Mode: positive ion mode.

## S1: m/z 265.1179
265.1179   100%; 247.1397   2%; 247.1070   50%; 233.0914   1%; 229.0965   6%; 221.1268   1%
Likely formula C13H16N2O4 ([M+H]+, ion C13H17N2O4+). Retention 2.5 min.
Peaks:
- 265.1179: precursor
- 247.1070: C13H15N2O3+ (loss of H2O)
- 229.0965: C13H13N2O2+ (loss of 2 H2O)

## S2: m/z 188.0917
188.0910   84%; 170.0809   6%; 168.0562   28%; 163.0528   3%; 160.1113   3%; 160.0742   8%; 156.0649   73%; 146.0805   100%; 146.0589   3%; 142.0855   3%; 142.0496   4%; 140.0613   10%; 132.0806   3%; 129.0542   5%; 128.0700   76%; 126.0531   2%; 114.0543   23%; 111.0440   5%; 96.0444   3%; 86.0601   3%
The ion is C8H14NO4+. Retention 1.6 min.
Peaks:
- 188.0910: precursor
- 170.0809: C8H12NO3+ (loss of H2O)
- 156.0649: C7H10NO3+ (loss of CH4O)
- 146.0805: C6H12NO3+ (loss of C2H2O)
- 142.0496: C6H8NO3+ (loss of C2H6O)
- 129.0542: C6H9O3+ (loss of C2H5NO)
- 128.0700: C6H10NO2+ (loss of C2H4O2)
- 114.0543: C5H8NO2+ (loss of C3H6O2)
- 111.0440: C6H7O2+ (loss of C2H7NO2)

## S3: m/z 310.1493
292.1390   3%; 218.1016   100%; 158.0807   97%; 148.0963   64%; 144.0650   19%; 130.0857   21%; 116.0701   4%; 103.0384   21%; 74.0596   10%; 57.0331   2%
The ion is C12H24NO8+. Retention 0.9 min.
Peaks:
- 218.1016: C9H16NO5+ (loss of C3H8O3)
- 158.0807: C7H12NO3+
- 148.0963: C6H14NO3+
- 144.0650: C6H10NO3+
- 130.0857: C6H12NO2+
- 103.0384: C4H7O3+
- 74.0596: C3H8NO+

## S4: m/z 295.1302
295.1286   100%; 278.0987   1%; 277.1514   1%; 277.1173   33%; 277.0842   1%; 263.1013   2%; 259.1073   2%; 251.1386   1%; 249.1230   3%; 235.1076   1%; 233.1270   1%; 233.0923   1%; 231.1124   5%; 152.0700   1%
The ion is C14H19N2O5+. Retention 2.2 min.
Peaks:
- 295.1286: precursor
- 277.1173: C14H17N2O4+ (loss of H2O)
- 263.1013: C13H15N2O4+ (loss of CH4O)
- 259.1073: C14H15N2O3+ (loss of 2 H2O)
- 249.1230: C13H17N2O3+ (loss of CH2O2)
- 231.1124: C13H15N2O2+ (loss of CH2O2 + H2O)

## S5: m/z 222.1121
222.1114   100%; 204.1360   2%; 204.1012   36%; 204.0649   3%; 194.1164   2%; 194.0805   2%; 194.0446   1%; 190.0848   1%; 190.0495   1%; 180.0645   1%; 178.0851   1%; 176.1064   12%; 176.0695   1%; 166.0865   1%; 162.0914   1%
Likely formula C12H15NO3 ([M+H]+, ion C12H16NO3+). Retention 2.3 min.
Peaks:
- 222.1114: precursor
- 204.1012: C12H14NO2+ (loss of H2O)
- 194.1164: C11H16NO2+ (loss of CO)
- 194.0805: C10H12NO3+ (loss of C2H4)
- 190.0848: C11H12NO2+ (loss of CH4O)
- 176.1064: C11H14NO+ (loss of CH2O2)

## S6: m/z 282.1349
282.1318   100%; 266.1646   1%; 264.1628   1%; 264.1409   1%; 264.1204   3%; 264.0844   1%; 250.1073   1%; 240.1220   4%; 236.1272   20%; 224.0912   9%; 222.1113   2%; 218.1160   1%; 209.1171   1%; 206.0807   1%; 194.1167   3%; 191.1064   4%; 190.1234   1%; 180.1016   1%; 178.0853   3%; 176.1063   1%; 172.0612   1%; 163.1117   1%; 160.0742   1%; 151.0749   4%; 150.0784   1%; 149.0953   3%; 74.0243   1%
Likely formula C14H19NO5 ([M+H]+, ion C14H20NO5+). Retention 0.7 min.
Peaks:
- 282.1318: precursor
- 240.1220: C12H18NO4+ (loss of C2H2O)
- 236.1272: C13H18NO3+ (loss of CH2O2)
- 224.0912: C11H14NO4+ (loss of C3H6O)
- 222.1113: C12H16NO3+ (loss of C2H4O2)
- 218.1160: C13H16NO2+ (loss of CH2O2 + H2O)
- 209.1171: C12H17O3+ (loss of C2H3NO2)
- 194.1167: C11H16NO2+ (loss of C3H4O3)
- 191.1064: C12H15O2+ (loss of C2H5NO3)
- 178.0853: C10H12NO2+
- 163.1117: C11H15O+
- 160.0742: C10H10NO+
- 151.0749: C9H11O2+
- 149.0953: C10H13O+

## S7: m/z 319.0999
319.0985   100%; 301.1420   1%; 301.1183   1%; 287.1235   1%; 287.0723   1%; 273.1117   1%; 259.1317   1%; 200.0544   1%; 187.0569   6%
Likely formula C11H20O9 ([M+Na]+, ion C11H20NaO9+). Class: Organooxygen compounds. Retention 0.9 min.
Peaks:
- 319.0985: precursor
- 287.0723: C10H16NaO8+ (loss of CH4O)
- 187.0569: C6H12NaO5+
Possible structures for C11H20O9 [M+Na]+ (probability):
- 0.16 COC1OC(COC2OC(CO)C(O)C2O)C(O)C1O
- 0.11 COC1OC(CO)C(OC2OC(CO)C(O)C2O)C1O
- 0.10 COC1OCC(O)C(OC2OCC(O)C(O)C2O)C1O
- 0.10 COC1OC(CO)C(O)C1OC1OC(CO)C(O)C1O
- 0.53 not listed

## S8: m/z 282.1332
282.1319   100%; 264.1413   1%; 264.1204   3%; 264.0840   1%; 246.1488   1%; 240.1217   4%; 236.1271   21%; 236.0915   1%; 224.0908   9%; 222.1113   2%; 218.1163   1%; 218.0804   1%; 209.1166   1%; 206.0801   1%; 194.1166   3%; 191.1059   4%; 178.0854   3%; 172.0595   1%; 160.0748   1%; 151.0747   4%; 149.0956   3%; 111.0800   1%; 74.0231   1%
Likely formula C14H19NO5 ([M+H]+, ion C14H20NO5+). Class: Carboxylic acids and derivatives. Retention 1.8 min.
Peaks:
- 282.1319: precursor
- 240.1217: C12H18NO4+ (loss of C2H2O)
- 236.1271: C13H18NO3+ (loss of CH2O2)
- 224.0908: C11H14NO4+ (loss of C3H6O)
- 222.1113: C12H16NO3+ (loss of C2H4O2)
- 218.1163: C13H16NO2+ (loss of CH2O2 + H2O)
- 209.1166: C12H17O3+ (loss of C2H3NO2)
- 194.1166: C11H16NO2+ (loss of C3H4O3)
- 191.1059: C12H15O2+ (loss of C2H5NO3)
- 178.0854: C10H12NO2+
- 160.0748: C10H10NO+
- 151.0747: C9H11O2+
- 149.0956: C10H13O+
- 74.0231: C2H4NO2+

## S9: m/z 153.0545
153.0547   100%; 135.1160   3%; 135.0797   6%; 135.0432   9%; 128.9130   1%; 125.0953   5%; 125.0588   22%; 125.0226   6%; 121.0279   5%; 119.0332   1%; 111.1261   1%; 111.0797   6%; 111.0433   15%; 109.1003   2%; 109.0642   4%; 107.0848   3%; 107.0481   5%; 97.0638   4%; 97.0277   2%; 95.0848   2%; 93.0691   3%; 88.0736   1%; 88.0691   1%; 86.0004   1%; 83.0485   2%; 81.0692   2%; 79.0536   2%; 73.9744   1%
The ion is C8H9O3+. Retention 0.3 min.
Peaks:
- 153.0547: precursor
- 135.0432: C8H7O2+ (loss of H2O)
- 125.0588: C7H9O2+ (loss of CO)
- 125.0226: C6H5O3+ (loss of C2H4)
- 121.0279: C7H5O2+ (loss of CH4O)
- 111.0433: C6H7O2+ (loss of C2H2O)
- 109.0642: C7H9O+ (loss of CO2)
- 107.0481: C7H7O+ (loss of CH2O2)
- 97.0638: C6H9O+ (loss of C2O2)
- 97.0277: C5H5O2+ (loss of C3H4O)
- 83.0485: C5H7O+ (loss of C3H2O2)
- 81.0692: C6H9+ (loss of C2O3)
- 79.0536: C6H7+ (loss of C2H2O3)

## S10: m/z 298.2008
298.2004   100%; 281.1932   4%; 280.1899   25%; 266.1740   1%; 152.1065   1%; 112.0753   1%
Likely formula C16H27NO4 ([M+H]+, ion C16H28NO4+). Retention 3.2 min.
Peaks:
- 298.2004: precursor
- 280.1899: C16H26NO3+ (loss of H2O)
Possible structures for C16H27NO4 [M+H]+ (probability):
- 0.28 penicillenol A2, CCCCCCC(C)C(O)=C1C(=O)C(C(C)O)N(C)C1=O
- 0.72 not listed

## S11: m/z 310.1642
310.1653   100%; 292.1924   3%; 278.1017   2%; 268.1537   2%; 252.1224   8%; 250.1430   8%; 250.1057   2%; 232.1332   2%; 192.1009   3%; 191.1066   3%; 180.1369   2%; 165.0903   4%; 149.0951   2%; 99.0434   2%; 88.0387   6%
The ion is C16H24NO5+. Retention 3.1 min.
Peaks:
- 310.1653: precursor
- 268.1537: C14H22NO4+ (loss of C2H2O)
- 252.1224: C13H18NO4+ (loss of C3H6O)
- 250.1430: C14H20NO3+ (loss of C2H4O2)
- 250.1057: C13H16NO4+ (loss of C3H8O)
- 192.1009: C11H14NO2+
- 191.1066: C12H15O2+
- 180.1369: C11H18NO+
- 165.0903: C10H13O2+
- 149.0951: C10H13O+
- 99.0434: C5H7O2+
- 88.0387: C3H6NO2+

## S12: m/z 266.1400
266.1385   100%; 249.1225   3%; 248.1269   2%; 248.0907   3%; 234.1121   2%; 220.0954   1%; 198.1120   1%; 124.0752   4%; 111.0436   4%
The ion is C14H20NO4+. Retention 2.2 min.
Peaks:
- 266.1385: precursor
- 248.1269: C14H18NO3+ (loss of H2O)
- 234.1121: C13H16NO3+ (loss of CH4O)
- 220.0954: C12H14NO3+ (loss of C2H6O)
- 198.1120: C10H16NO3+ (loss of C4H4O)
- 124.0752: C7H10NO+
- 111.0436: C6H7O2+

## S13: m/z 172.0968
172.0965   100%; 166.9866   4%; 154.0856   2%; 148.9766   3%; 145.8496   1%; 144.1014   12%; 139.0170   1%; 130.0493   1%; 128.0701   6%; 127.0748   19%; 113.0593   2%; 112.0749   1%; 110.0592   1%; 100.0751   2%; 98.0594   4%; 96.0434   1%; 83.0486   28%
Best ion formula, uncertain: C8H14NO3+. Retention 0.8 min.
Peaks:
- 172.0965: precursor
- 154.0856: C8H12NO2+ (loss of H2O)
- 144.1014: C7H14NO2+ (loss of CO)
- 128.0701: C6H10NO2+ (loss of C2H4O)
- 127.0748: C7H11O2+ (loss of CH3NO)
- 113.0593: C6H9O2+ (loss of C2H5NO)
- 112.0749: C6H10NO+ (loss of C2H4O2)
- 110.0592: C6H8NO+ (loss of C2H6O2)
- 100.0751: C5H10NO+ (loss of C3H4O2)
- 98.0594: C5H8NO+ (loss of C3H6O2)
- 96.0434: C5H6NO+ (loss of C3H8O2)
- 83.0486: C5H7O+ (loss of C3H7NO2)

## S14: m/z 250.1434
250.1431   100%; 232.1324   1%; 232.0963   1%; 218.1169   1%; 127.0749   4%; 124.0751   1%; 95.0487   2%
The ion is C14H20NO3+. Retention 2.8 min.
Peaks:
- 250.1431: precursor
- 232.1324: C14H18NO2+ (loss of H2O)
- 218.1169: C13H16NO2+ (loss of CH4O)
- 127.0749: C7H11O2+
- 124.0751: C7H10NO+
- 95.0487: C6H7O+

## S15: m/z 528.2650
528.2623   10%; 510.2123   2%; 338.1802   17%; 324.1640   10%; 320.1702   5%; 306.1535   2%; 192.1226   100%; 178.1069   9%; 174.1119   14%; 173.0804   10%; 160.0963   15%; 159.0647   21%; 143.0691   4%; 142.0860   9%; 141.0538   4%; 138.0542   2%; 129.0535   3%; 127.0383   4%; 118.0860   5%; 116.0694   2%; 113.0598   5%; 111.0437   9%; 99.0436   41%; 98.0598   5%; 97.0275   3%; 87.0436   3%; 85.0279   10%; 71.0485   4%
Likely formula C22H41NO13 ([M+H]+, ion C22H42NO13+). Class: Organooxygen compounds. Retention 1.0 min.
Peaks:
- 528.2623: precursor
- 338.1802: C14H28NO8+
- 324.1640: C13H26NO8+
- 320.1702: C14H26NO7+
- 192.1226: C8H18NO4+
- 178.1069: C7H16NO4+
- 174.1119: C8H16NO3+
- 173.0804: C8H13O4+
- 160.0963: C7H14NO3+
- 159.0647: C7H11O4+
- 142.0860: C7H12NO2+
- 118.0860: C5H12NO2+
- 113.0598: C6H9O2+
- 111.0437: C6H7O2+
- 99.0436: C5H7O2+
- 98.0598: C5H8NO+
- 85.0279: C4H5O2+
- 71.0485: C4H7O+

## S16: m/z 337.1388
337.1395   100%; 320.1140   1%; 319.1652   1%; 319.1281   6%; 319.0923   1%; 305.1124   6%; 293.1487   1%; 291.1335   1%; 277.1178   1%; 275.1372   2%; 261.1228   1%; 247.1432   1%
Best ion formula, uncertain: C16H21N2O6+. Retention 2.6 min.
Peaks:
- 337.1395: precursor
- 319.1281: C16H19N2O5+ (loss of H2O)
- 305.1124: C15H17N2O5+ (loss of CH4O)
- 293.1487: C15H21N2O4+ (loss of CO2)
- 291.1335: C15H19N2O4+ (loss of CH2O2)
- 277.1178: C14H17N2O4+ (loss of C2H4O2)
- 275.1372: C15H19N2O3+ (loss of CH2O3)
- 261.1228: C14H17N2O3+ (loss of C2H4O3)
- 247.1432: C14H19N2O2+ (loss of C2H2O4)

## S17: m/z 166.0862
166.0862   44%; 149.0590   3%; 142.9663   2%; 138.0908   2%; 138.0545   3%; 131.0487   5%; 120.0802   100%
Phenylalanine, NC(Cc1ccccc1)C(=O)O; C9H11NO2, [M+H]+. No standard was run. Class: Carboxylic acids and derivatives. Retention 1.5 min.
Peaks:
- 166.0862: precursor
- 131.0487: C9H7O+ (loss of H2O + NH3)
- 120.0802: C8H10N+ phenylalanine immonium
Possible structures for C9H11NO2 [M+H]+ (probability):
- 0.93 Phenylalanine, NC(Cc1ccccc1)C(=O)O
- 0.07 not listed

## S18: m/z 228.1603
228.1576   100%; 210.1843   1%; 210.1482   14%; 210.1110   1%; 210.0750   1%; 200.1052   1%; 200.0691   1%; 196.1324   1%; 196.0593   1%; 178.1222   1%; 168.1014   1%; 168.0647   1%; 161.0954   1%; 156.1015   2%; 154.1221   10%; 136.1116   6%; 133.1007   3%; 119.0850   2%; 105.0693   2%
Likely formula C12H21NO3 ([M+H]+, ion C12H22NO3+). Retention 2.7 min.
Peaks:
- 228.1576: precursor
- 210.1482: C12H20NO2+ (loss of H2O)
- 178.1222: C11H16NO+ (loss of CH6O2)
- 161.0954: C11H13O+ (loss of CH9NO2)
- 156.1015: C8H14NO2+ (loss of C4H8O)
- 154.1221: C9H16NO+ (loss of C3H6O2)
- 136.1116: C9H14N+ (loss of C3H8O3)
- 133.1007: C10H13+ (loss of C2H9NO3)
- 119.0850: C9H11+
- 105.0693: C8H9+

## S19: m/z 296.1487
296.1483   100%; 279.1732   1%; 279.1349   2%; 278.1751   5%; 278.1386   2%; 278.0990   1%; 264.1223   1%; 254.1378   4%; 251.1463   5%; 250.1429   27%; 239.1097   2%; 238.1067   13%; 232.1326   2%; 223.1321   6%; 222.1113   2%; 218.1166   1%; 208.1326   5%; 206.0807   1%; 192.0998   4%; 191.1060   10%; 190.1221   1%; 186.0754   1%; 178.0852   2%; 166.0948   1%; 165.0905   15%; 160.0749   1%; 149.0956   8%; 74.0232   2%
Likely formula C15H21NO5 ([M+H]+, ion C15H22NO5+). Retention 2.8 min.
Peaks:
- 296.1483: precursor
- 264.1223: C14H18NO4+ (loss of CH4O)
- 254.1378: C13H20NO4+ (loss of C2H2O)
- 250.1429: C14H20NO3+ (loss of CH2O2)
- 238.1067: C12H16NO4+ (loss of C3H6O)
- 232.1326: C14H18NO2+ (loss of CH2O2 + H2O)
- 223.1321: C13H19O3+ (loss of C2H3NO2)
- 222.1113: C12H16NO3+ (loss of C3H6O2)
- 218.1166: C13H16NO2+ (loss of C2H6O3)
- 208.1326: C12H18NO2+ (loss of C3H4O3)
- 191.1060: C12H15O2+
- 186.0754: C8H12NO4+
- 178.0852: C10H12NO2+
- 165.0905: C10H13O2+
- 160.0749: C10H10NO+
- 149.0956: C10H13O+
- 74.0232: C2H4NO2+

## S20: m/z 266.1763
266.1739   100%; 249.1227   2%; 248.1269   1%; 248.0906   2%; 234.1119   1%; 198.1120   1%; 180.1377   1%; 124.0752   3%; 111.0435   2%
The ion is C15H24NO3+. Retention 2.2 min.
Peaks:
- 266.1739: precursor
- 198.1120: C10H16NO3+ (loss of C5H8)
- 180.1377: C11H18NO+ (loss of C4H6O2)
- 124.0752: C7H10NO+
- 111.0435: C6H7O2+

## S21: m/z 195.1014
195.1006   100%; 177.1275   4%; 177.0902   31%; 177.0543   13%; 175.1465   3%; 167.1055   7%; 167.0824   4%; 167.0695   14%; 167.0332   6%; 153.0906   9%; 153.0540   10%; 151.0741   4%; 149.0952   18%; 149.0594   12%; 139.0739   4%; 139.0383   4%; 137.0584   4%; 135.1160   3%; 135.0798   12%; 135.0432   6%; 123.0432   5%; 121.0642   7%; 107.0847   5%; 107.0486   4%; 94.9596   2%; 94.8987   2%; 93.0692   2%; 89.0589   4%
The ion is C11H15O3+. Retention 0.1 min.
Peaks:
- 195.1006: precursor
- 177.0902: C11H13O2+ (loss of H2O)
- 167.1055: C10H15O2+ (loss of CO)
- 167.0695: C9H11O3+ (loss of C2H4)
- 153.0906: C9H13O2+ (loss of C2H2O)
- 153.0540: C8H9O3+ (loss of C3H6)
- 151.0741: C9H11O2+ (loss of C2H4O)
- 149.0952: C10H13O+ (loss of CH2O2)
- 149.0594: C9H9O2+ (loss of C2H6O)
- 139.0739: C8H11O2+ (loss of C3H4O)
- 139.0383: C7H7O3+ (loss of C4H8)
- 137.0584: C8H9O2+ (loss of C3H6O)
- 135.0798: C9H11O+ (loss of C2H4O2)
- 135.0432: C8H7O2+ (loss of C3H8O)
- 123.0432: C7H7O2+ (loss of C4H8O)
- 121.0642: C8H9O+ (loss of C3H6O2)
- 107.0847: C8H11+ (loss of C3H4O3)
- 107.0486: C7H7O+ (loss of C4H8O2)
- 93.0692: C7H9+

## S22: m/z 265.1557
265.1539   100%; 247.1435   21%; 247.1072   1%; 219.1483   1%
Likely formula C14H20N2O3 ([M+H]+, ion C14H21N2O3+). Retention 2.8 min.
Peaks:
- 265.1539: precursor
- 247.1435: C14H19N2O2+ (loss of H2O)

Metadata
Instrument: LTQ Orbitrap Elite
Study design: Marine dissolved organic matter was collected from a pier over a diel cycle in 2022 and profiled by non-targeted LC-MS/MS in positive mode.
Sample: run type: standard; method: positive mode DDA LC-MS/MS, LTQ Orbitrap Elite
Project: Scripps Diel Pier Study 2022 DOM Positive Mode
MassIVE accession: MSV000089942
